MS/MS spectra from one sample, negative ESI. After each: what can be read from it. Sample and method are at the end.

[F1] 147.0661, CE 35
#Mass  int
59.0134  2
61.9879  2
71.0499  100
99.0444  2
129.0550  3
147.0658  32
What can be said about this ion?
C6H11O4-; most likely C6H12O4 as [M-H]-. No structure assigned. (p = 0.73). Observed at 1.5 min.
Candidates, with the chance of each: Pantoic acid, CC(C)(CO)C(O)C(=O)O as [M-H]- (36%) | Mevalonate, CC(O)(CCO)CC(=O)O as [M-H]- (9%) | Hydroxypivaldehyde, CC(C)(C=O)CO as [M+HCOO]- (5%) | other (50%)

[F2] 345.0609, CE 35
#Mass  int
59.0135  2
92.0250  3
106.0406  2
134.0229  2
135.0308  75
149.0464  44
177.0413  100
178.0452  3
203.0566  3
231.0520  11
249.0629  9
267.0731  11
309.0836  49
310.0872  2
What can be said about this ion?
Main product ions: 309.0836 C12H13N4O6-, 177.0413 C7H5N4O2-, 135.0308 C5H3N4O-. C12H14ClN4O6-; most likely C12H14N4O6 as [M+Cl]-. No structure assigned. (p = 0.98). Observed at 1.7 min.
Candidates for C12H14N4O6 [M+Cl]-, with the chance of each: CC(=O)OCC1OC(n2cnc3c(=O)[nH]cnc32)C(O)C1O (10%) | other (90%)

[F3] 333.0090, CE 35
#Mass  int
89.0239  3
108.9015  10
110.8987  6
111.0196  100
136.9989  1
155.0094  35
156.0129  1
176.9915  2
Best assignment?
Ion formula C10H6N4NaO8-; adduct and structure open. This ion alone may not settle the call. (p = 0.90). Observed at 2.5 min.

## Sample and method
Source: Vibrio cholerae
Mass spectrometer: Thermo Fusion Orbitrap
Genotype: wild type
Material: bacterial cells
Method: hilic neg
Strain: N16961 background
Sample metadata: sample source: Bacterial origin
Data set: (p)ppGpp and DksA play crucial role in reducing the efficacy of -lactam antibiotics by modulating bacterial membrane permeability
